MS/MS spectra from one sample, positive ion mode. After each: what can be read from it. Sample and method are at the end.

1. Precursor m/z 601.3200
DOMINANT (50-100%) | 227.128 [C12H19O4+], 189.112 [C9H17O4+], 125.096 [C8H13O+], 123.080 [C8H11O+]
INTERMEDIATE (15-50%) | 413.217 [C21H33O8+], 397.222 [C21H33O7+], 187.097 [C9H15O4+], 153.093, 141.091 [C8H13O2+], 107.085 [C8H11+], 97.101 [C7H13+], 95.085 [C7H11+], 81.070 [C6H9+]
MINOR (0-15%) | 583.310 [C30H47O11+ loss of H2O], 414.219, 245.142, 243.122 [C12H19O5+], 228.131, 171.102 [C9H15O3+], 169.086 [C9H13O3+], 151.075 [C9H11O2+], 105.070 [C8H9+], 99.044 [C5H7O2+], 93.070 [C7H9+], 83.086 [C6H11+], 79.055 [C6H7+], 59.050 [C3H7O+], 55.055 [C4H7+]
Annotation: Ion C30H49O12+, likely [M+H]+ of C30H48O12; structure open. (p = 0.93). Retention 4.7 min.

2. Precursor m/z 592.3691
DOMINANT (50-100%) | 387.237 [C20H35O7+], 227.128 [C12H19O4+], 189.112 [C9H17O4+], 125.096 [C8H13O+], 97.101 [C7H13+]
INTERMEDIATE (15-50%) | 415.232 [C21H35O8+], 369.227 [C20H33O6+], 245.138 [C12H21O5+], 171.101 [C9H15O3+], 107.085 [C8H11+], 83.086 [C6H11+]
MINOR (0-15%) | 557.332 [C29H49O10+ loss of H2O + NH3], 540.325, 539.322 [C29H47O9+ loss of 2 H2O + NH3], 416.237, 397.222, 388.240, 370.230, 228.131, 190.116, 153.091 [C9H13O2+], 143.107 [C8H15O2+], 135.080 [C9H11O+], 126.100, 81.070 [C6H9+], 79.054 [C6H7+], 67.054 [C5H7+], 55.055 [C4H7+]
Annotation: Ion C29H54NO11+, likely [M+NH4]+ of C29H50O11; structure open. (p = 1.00). Retention 4.7 min.

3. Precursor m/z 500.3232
DOMINANT (50-100%) | 295.189 [C17H27O4+], 195.102 [C11H15O3+], 183.102 [C10H15O3+], 167.109, 125.096 [C8H13O+]
INTERMEDIATE (15-50%) | 277.179 [C17H25O3+], 165.093, 155.109, 153.091 [C9H13O2+], 151.114, 149.096 [C10H13O+], 145.103, 139.114, 137.098, 135.082, 133.101 [C10H13+], 123.080 [C8H11O+], 121.103 [C9H13+], 119.087 [C9H11+], 111.082 [C7H11O+], 109.101 [C8H13+], 109.065 [C7H9O+], 107.085 [C8H11+], 99.044 [C5H7O2+], 95.085 [C7H11+], 93.071 [C7H9+], 81.071 [C6H9+], 71.050 [C4H7O+]
Annotation: Ion C26H46NO8+, likely [M+NH4]+ of C26H42O8; structure open. (p = 0.95). Retention 4.8 min.

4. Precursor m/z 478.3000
DOMINANT (50-100%) | 245.138 [C12H21O5+], 227.127 [C12H19O4+], 189.112 [C9H17O4+], 125.096 [C8H13O+]
INTERMEDIATE (15-50%) | 478.296 [precursor], 443.262 [C23H39O8+ loss of H2O + NH3], 273.173, 217.146, 171.104, 153.093, 135.080 [C9H11O+], 109.102 [C8H13+], 109.066 [C7H9O+], 107.085 [C8H11+], 99.045 [C5H7O2+], 97.101 [C7H13+], 95.085 [C7H11+], 93.071 [C7H9+], 85.066 [C5H9O+], 83.086 [C6H11+], 81.071 [C6H9+]
MINOR (0-15%) | 447.356, 437.201, 127.113 [C8H15O+], 121.103 [C9H13+], 97.066 [C6H9O+], 71.050 [C4H7O+], 67.055 [C5H7+]
Annotation: Composition C23H44NO9+; not identified further. Likely class: Glycerolipids. (p = 0.99). Retention 4.8 min.

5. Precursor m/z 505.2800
DOMINANT (50-100%) | 317.172 [C17H26NaO4+]
INTERMEDIATE (15-50%) | 318.175, 125.096 [C8H13O+], 119.087, 107.085 [C8H11+], 99.045 [C5H7O2+], 95.085 [C7H11+], 81.071 [C6H9+]
MINOR (0-15%) | 447.355, 165.092 [C10H13O2+], 163.113 [C11H15O+], 153.093, 149.098, 143.108 [C8H15O2+], 135.081 [C9H11O+], 133.103, 127.113, 123.082 [C8H11O+], 121.102 [C9H13+], 121.066 [C8H9O+], 109.102 [C8H13+], 109.066 [C7H9O+], 99.081 [C6H11O+], 97.066 [C6H9O+], 93.071 [C7H9+], 85.065 [C5H9O+], 71.050 [C4H7O+], 59.050 [C3H7O+]
Annotation: Ion C26H42NaO8+, likely [M+Na]+ of C26H42O8; structure open. (p = 0.94). Retention 4.8 min.

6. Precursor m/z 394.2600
DOMINANT (50-100%) | 134.045 [C4H8NO4+]
INTERMEDIATE (15-50%) | 261.221 [C18H29O+], 116.034 [C4H6NO3+], 88.039 [C3H6NO2+]
MINOR (0-15%) | 243.210 [C18H27+], 173.132 [C13H17+], 163.148, 159.117 [C12H15+], 149.134, 147.117 [C11H15+], 145.103, 135.117 [C10H15+], 133.101 [C10H13+], 131.087 [C10H11+], 127.113, 125.096 [C8H13O+], 123.080 [C8H11O+], 121.101 [C9H13+], 109.101 [C8H13+], 107.086 [C8H11+], 99.080 [C6H11O+], 99.044 [C5H7O2+], 95.085 [C7H11+], 93.070 [C7H9+], 85.066 [C5H9O+], 81.070 [C6H9+], 74.024 [C2H4NO2+], 67.055 [C5H7+]
Annotation: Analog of FA 18:2 amide of aspartic acid; mass difference -2.0157, -H2. Formula C22H35NO5, [M+H]+. Reads as two fewer hydrogens (one more ring or double bond). The link is tentative. Retention 4.8 min.

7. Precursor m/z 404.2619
DOMINANT (50-100%) | 369.227 [C20H33O6+ loss of H2O + NH3], 189.112 [C9H17O4+], 125.096 [C8H13O+]
INTERMEDIATE (15-50%) | 387.238 [C20H35O7+ loss of NH3], 370.231, 227.128 [C12H19O4+], 201.149 [C11H21O3+], 171.104, 153.091 [C9H13O2+], 143.108, 135.081 [C9H11O+], 123.081 [C8H11O+], 121.103 [C9H13+], 107.085 [C8H11+], 97.101 [C7H13+], 95.086 [C7H11+], 83.086 [C6H11+], 81.070 [C6H9+]
MINOR (0-15%) | 149.134, 133.103, 109.102 [C8H13+], 105.071 [C8H9+], 99.045 [C5H7O2+], 93.071 [C7H9+], 79.055 [C6H7+], 67.055 [C5H7+], 57.071 [C4H9+], 55.055 [C4H7+]
Annotation: Ion C20H38NO7+, likely [M+NH4]+ of C20H34O7; structure open. (p = 0.95). Retention 4.8 min.

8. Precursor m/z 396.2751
DOMINANT (50-100%) | 134.045 [C4H8NO4+]
INTERMEDIATE (15-50%) | 379.314, 116.034 [C4H6NO3+], 88.039 [C3H6NO2+]
MINOR (0-15%) | 380.316, 209.117 [C12H17O3+], 135.048, 125.096 [C8H13O+], 121.101 [C9H13+], 109.101 [C8H13+], 107.086 [C8H11+], 99.044 [C5H7O2+], 95.085 [C7H11+], 93.070 [C7H9+], 81.070 [C6H9+], 74.024 [C2H4NO2+], 67.054 [C5H7+]
Annotation: Ion C22H38NO5+, likely [M+H]+ of C22H37NO5; structure open. Likely class: Carboxylic acids and derivatives. (p = 0.94). Retention 4.9 min.

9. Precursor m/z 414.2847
DOMINANT (50-100%) | 134.045 [C4H8NO4+]
INTERMEDIATE (15-50%) | 119.086 [C9H11+], 116.034 [C4H6NO3+], 88.039 [C3H6NO2+]
MINOR (0-15%) | 135.049, 109.101 [C8H13+], 95.085 [C7H11+], 81.070 [C6H9+], 74.024 [C2H4NO2+], 67.055 [C5H7+]
Annotation: Ion C22H40NO6+, likely [M+H]+ of C22H39NO6; structure open. Likely class: Carboxylic acids and derivatives. (p = 0.97). Retention 4.9 min.

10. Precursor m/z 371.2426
DOMINANT (50-100%) | 125.096 [C8H13O+], 97.101 [C7H13+], 93.070 [C7H9+], 57.070 [C4H9+]
INTERMEDIATE (15-50%) | 227.131, 189.112 [C9H17O4+], 127.112 [C8H15O+], 111.081 [C7H11O+], 109.101 [C8H13+], 107.086 [C8H11+], 95.086 [C7H11+], 83.085 [C6H11+], 81.071 [C6H9+], 71.086 [C5H11+], 67.055 [C5H7+], 55.055 [C4H7+]
MINOR (0-15%) | 171.104, 135.082, 133.103, 121.102 [C9H13+], 119.087 [C9H11+], 99.081 [C6H11O+], 97.065 [C6H9O+], 95.050 [C6H7O+], 91.055 [C7H7+], 79.055 [C6H7+], 71.050 [C4H7O+], 69.071 [C5H9+]
Annotation: Tentative composition C20H35O6+. (p = 0.88). Retention 5.0 min.

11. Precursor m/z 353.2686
DOMINANT (50-100%) | 308.899, 261.221 [C18H29O+ loss of C3H8O3], 121.101 [C9H13+], 109.101 [C8H13+], 107.085 [C8H11+], 95.086 [C7H11+], 93.070 [C7H9+], 81.070 [C6H9+], 67.054 [C5H7+]
INTERMEDIATE (15-50%) | 243.210 [C18H27+], 233.077, 230.143, 173.135, 163.150, 159.119, 149.134, 145.103, 135.119, 133.103, 131.087, 125.098, 123.082, 119.087 [C9H11+], 111.081 [C7H11O+], 109.066 [C7H9O+], 99.080 [C6H11O+], 79.055 [C6H7+], 71.086 [C5H11+]
Annotation: Ion C21H37O4+, likely [M+H]+ of C21H36O4; structure open. (p = 0.99). Retention 5.0 min.

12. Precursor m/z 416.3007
DOMINANT (50-100%) | 134.045 [C4H8NO4+]
INTERMEDIATE (15-50%) | 116.034 [C4H6NO3+], 88.039 [C3H6NO2+]
MINOR (0-15%) | 398.290 [C22H40NO5+ loss of H2O], 135.049, 74.024 [C2H4NO2+]
Annotation: Ion C22H42NO6+, likely [M+H]+ of C22H41NO6; structure open. Likely class: Carboxylic acids and derivatives. (p = 0.99). Retention 5.0 min.
Structure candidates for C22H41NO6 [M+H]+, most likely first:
- 2-(12-hydroxyoctadecanoylamino)butanedioic acid, CCCCCCC(O)CCCCCCCCCCC(=O)NC(CC(=O)O)C(=O)O: 46%
- 3-hydroxyoctadecanoyl aspartic acid, CCCCCCCCCCCCCCCC(O)CC(=O)NC(CC(=O)O)C(=O)O (in silico): 3%
- not listed: 51%

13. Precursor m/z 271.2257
DOMINANT (50-100%) | 271.227 [precursor], 113.096 [C7H13O+], 109.101 [C8H13+], 99.080 [C6H11O+], 97.101 [C7H13+], 95.085 [C7H11+], 85.101 [C6H13+], 83.086 [C6H11+], 81.070 [C6H9+], 71.086 [C5H11+], 69.070 [C5H9+], 57.070 [C4H9+]
INTERMEDIATE (15-50%) | 235.206 [C16H27O+ loss of 2 H2O], 225.222, 217.195 [C16H25+ loss of 3 H2O], 161.134, 147.117 [C11H15+], 135.117 [C10H15+], 133.101 [C10H13+], 123.117 [C9H15+], 121.101 [C9H13+], 111.117 [C8H15+], 107.085 [C8H11+], 93.071 [C7H9+], 85.065 [C5H9O+], 71.049 [C4H7O+], 67.054 [C5H7+], 55.055 [C4H7+]
Annotation: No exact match. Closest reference: FA 18:2;O ([M+H]+ 297.2424), shifted by -26.0157 (-C2H2). That gives C16H30O3 ([M+H]+). Likely change: C2H2 fewer. Treat the relationship as a lead only. Retention 5.2 min.

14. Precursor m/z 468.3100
DOMINANT (50-100%) | 327.288 [C20H39O3+]
INTERMEDIATE (15-50%) | 328.292, 125.096 [C8H13O+], 123.080 [C8H11O+], 121.101 [C9H13+], 119.086 [C9H11+], 109.101 [C8H13+], 107.086 [C8H11+], 97.065 [C6H9O+], 95.085 [C7H11+], 93.070 [C7H9+], 83.086 [C6H11+], 81.070 [C6H9+], 71.086 [C5H11+], 69.071 [C5H9+], 67.055 [C5H7+], 62.060 [C2H8NO+], 57.070 [C4H9+]
MINOR (0-15%) | 447.347, 155.109, 111.082 [C7H11O+], 109.066 [C7H9O+], 99.081 [C6H11O+], 99.044 [C5H7O2+], 97.102 [C7H13+], 95.050 [C6H7O+], 85.065 [C5H9O+], 55.055 [C4H7+]
Annotation: Fragments are those of a lysophosphatidylethanolamine. Mass fits LPE 17:0, C22H46NO7P, as [M+H]+. Retention 5.2 min.

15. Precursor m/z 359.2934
DOMINANT (50-100%) | 359.294 [precursor], 149.132 [C11H17+], 135.117 [C10H15+], 121.101 [C9H13+], 109.101 [C8H13+], 95.085 [C7H11+], 81.070 [C6H9+]
INTERMEDIATE (15-50%) | 341.289, 323.273 [C24H35+ loss of 2 H2O], 249.184 [C16H25O2+], 209.153 [C13H21O2+], 195.138 [C12H19O2+], 189.164 [C14H21+], 181.122 [C11H17O2+], 177.163 [C13H21+], 177.128 [C12H17O+], 163.148 [C12H19+], 163.075, 153.091 [C9H13O2+], 147.117 [C11H15+], 123.117 [C9H15+], 107.085 [C8H11+], 105.033, 93.070 [C7H9+], 83.086 [C6H11+], 69.070 [C5H9+], 67.055 [C5H7+]
MINOR (0-15%) | 97.101 [C7H13+]
Annotation: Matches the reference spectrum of Lithocholic acid. Formula C24H40O3, ion [M+H-H2O]+, structure C1(O)CCC2(C)C(CCC3C2CCC2(C)C(C(C)CCC(=O)O)CCC32)C1. Stereochemistry is not determined. Retention 5.3 min.

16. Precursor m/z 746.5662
DOMINANT (50-100%) | 133.086 [C6H13O3+], 89.060 [C4H9O2+]
INTERMEDIATE (15-50%) | 177.112 [C8H17O4+], 85.101 [C6H13+], 71.086 [C5H11+], 57.070 [C4H9+]
MINOR (0-15%) | 447.347, 227.127 [C12H19O4+], 184.073, 125.096 [C8H13O+], 117.091 [C6H13O2+], 111.117 [C8H15+], 97.101 [C7H13+], 95.086 [C7H11+], 90.063, 87.044 [C4H7O2+], 83.086 [C6H11+], 73.065 [C4H9O+], 69.070 [C5H9+]
Annotation: Ion C37H80NO13+, likely [M+NH4]+ of C37H76O13; structure open. (p = 0.97). Retention 5.4 min.
Structure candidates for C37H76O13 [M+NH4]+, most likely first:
- CCCCCCCCCCCCCOCCOCCOCCOCCOCCOCCOCCOCCOCCOCCOCCOCCO: 30%
- CC(C)CCCCCCCCCCOCCOCCOCCOCCOCCOCCOCCOCCOCCOCCOCCOCCO: 6%
- not listed: 64%

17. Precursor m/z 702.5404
DOMINANT (50-100%) | 133.086 [C6H13O3+], 89.060 [C4H9O2+]
INTERMEDIATE (15-50%) | 177.112 [C8H17O4+], 85.101 [C6H13+], 71.086 [C5H11+], 57.070 [C4H9+]
MINOR (0-15%) | 447.347, 227.127 [C12H19O4+], 189.112 [C9H17O4+], 184.073, 134.090, 125.096 [C8H13O+], 117.091 [C6H13O2+], 111.117 [C8H15+], 97.101 [C7H13+], 95.085 [C7H11+], 90.063, 87.044 [C4H7O2+], 83.086 [C6H11+], 81.070 [C6H9+], 73.065 [C4H9O+], 69.070 [C5H9+]
Annotation: Ion C35H76NO12+, likely [M+NH4]+ of C35H72O12; structure open. Likely class: Organooxygen compounds. (p = 0.94). Retention 5.4 min.
Structure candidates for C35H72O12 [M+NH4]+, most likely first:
- CCCCCCCCCCCCCOCCOCCOCCOCCOCCOCCOCCOCCOCCOCCOCCO: 30%
- CC(C)CCCCCCCCCCOCCOCCOCCOCCOCCOCCOCCOCCOCCOCCOCCO: 8%
- not listed: 62%

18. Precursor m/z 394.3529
DOMINANT (50-100%) | 195.123 [C8H19O5+], 89.060, 71.086 [C5H11+], 57.070 [C4H9+]
INTERMEDIATE (15-50%) | 377.326 [C21H45O5+ loss of NH3], 133.086, 85.101 [C6H13+]
MINOR (0-15%) | 378.330, 264.268 [C18H34N+], 196.129, 184.073, 177.112, 151.096 [C6H15O4+], 107.070 [C4H11O3+], 99.117 [C7H15+], 95.085 [C7H11+], 90.063, 81.070 [C6H9+], 69.070 [C5H9+]
Annotation: Ion C21H48NO5+, likely [M+NH4]+ of C21H44O5; structure open. Likely class: Organooxygen compounds. (p = 0.99). Retention 5.4 min.
Structure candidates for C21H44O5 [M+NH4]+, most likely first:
- 2-[2-[2-(2-tridecoxyethoxy)ethoxy]ethoxy]ethanol, CCCCCCCCCCCCCOCCOCCOCCOCCO: 30%
- 2-[2-[2-[2-(11-methyldodecoxy)ethoxy]ethoxy]ethoxy]ethanol, CC(C)CCCCCCCCCCOCCOCCOCCOCCO: 5%
- not listed: 65%

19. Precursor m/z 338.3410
DOMINANT (50-100%) | 338.341 [precursor], 97.101 [C7H13+], 95.085 [C7H11+], 83.086 [C6H11+], 69.070 [C5H9+], 57.070 [C4H9+]
INTERMEDIATE (15-50%) | 321.315 [C22H41O+ loss of NH3], 303.304 [C22H39+ loss of H2O + NH3], 149.132 [C11H17+], 135.117 [C10H15+], 128.107 [C7H14NO+], 123.117 [C9H15+], 121.101 [C9H13+], 114.091 [C6H12NO+], 111.117 [C8H15+], 111.080 [C7H11O+], 109.101 [C8H13+], 107.085 [C8H11+], 100.075 [C5H10NO+], 97.065 [C6H9O+], 93.070 [C7H9+], 85.101 [C6H13+], 81.070 [C6H9+], 71.086 [C5H11+], 67.054 [C5H7+], 55.055 [C4H7+]
MINOR (0-15%) | 163.148 [C12H19+], 125.096 [C8H13O+]
Annotation: Composition C22H44NO+; not identified further. Likely class: Fatty Acyls. (p = 1.00). Retention 5.7 min.

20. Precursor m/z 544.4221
DOMINANT (50-100%) | 209.117 [C12H17O3+], 207.102 [C12H15O3+], 81.071 [C6H9+]
INTERMEDIATE (15-50%) | 509.386 [C30H53O6+ loss of H2O + NH3], 353.312, 245.142, 227.131, 191.107 [C12H15O2+], 183.104, 179.109, 167.106 [C10H15O2+], 165.092 [C10H13O2+], 163.114, 161.098, 149.096 [C10H13O+], 125.096 [C8H13O+], 109.101 [C8H13+], 109.065 [C7H9O+], 107.087 [C8H11+], 101.060 [C5H9O2+], 99.044 [C5H7O2+], 97.102 [C7H13+], 97.066 [C6H9O+], 95.085 [C7H11+], 95.049 [C6H7O+], 87.045 [C4H7O2+], 71.086 [C5H11+], 57.071 [C4H9+]
Annotation: Composition C30H58NO7+; not identified further. (p = 0.93). Retention 5.7 min.

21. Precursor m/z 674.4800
DOMINANT (50-100%) | 674.480 [precursor], 227.128 [C12H19O4+], 213.112 [C11H17O4+], 189.114, 125.096 [C8H13O+], 111.082 [C7H11O+], 109.102 [C8H13+], 97.102 [C7H13+], 95.086 [C7H11+], 83.086 [C6H11+], 81.070 [C6H9+], 59.050 [C3H7O+], 57.071 [C4H9+]
INTERMEDIATE (15-50%) | 447.353, 401.224, 383.210, 375.219, 333.172, 193.124 [C12H17O2+], 175.098 [C8H15O4+], 153.092 [C9H13O2+], 135.118 [C10H15+], 107.086 [C8H11+], 95.050 [C6H7O+], 93.071 [C7H9+], 89.060, 71.086 [C5H11+], 69.071 [C5H9+]
Annotation: Composition C36H68NO10+; not identified further. Likely class: Glycerolipids. (p = 0.97). Retention 5.8 min.

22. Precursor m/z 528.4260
DOMINANT (50-100%) | 353.305 [C22H41O3+], 87.044 [C4H7O2+]
INTERMEDIATE (15-50%) | 447.355, 354.308, 267.272, 209.117 [C12H17O3+], 193.125, 191.107 [C12H15O2+], 163.114, 109.103 [C8H13+], 101.061 [C5H9O2+], 99.044 [C5H7O2+], 97.102 [C7H13+], 95.085 [C7H11+], 95.049 [C6H7O+], 89.060, 85.101 [C6H13+], 83.086 [C6H11+], 81.070 [C6H9+], 71.086 [C5H11+], 57.070 [C4H9+]
MINOR (0-15%) | 285.283, 227.131, 173.098, 149.098, 145.103, 123.082 [C8H11O+], 69.071 [C5H9+]
Annotation: Ion C30H58NO6+, likely [M+NH4]+ of C30H54O6; structure open. (p = 0.95). Retention 5.8 min.

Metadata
Source: Homo sapiens
Mass spectrometer: Q Exactive
Preparation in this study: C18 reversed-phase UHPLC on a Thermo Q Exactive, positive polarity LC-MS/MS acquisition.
Material: feces
Method: C18 RP-UHPLC, positive mode, Q Exactive
Project: ONR HumanStudy
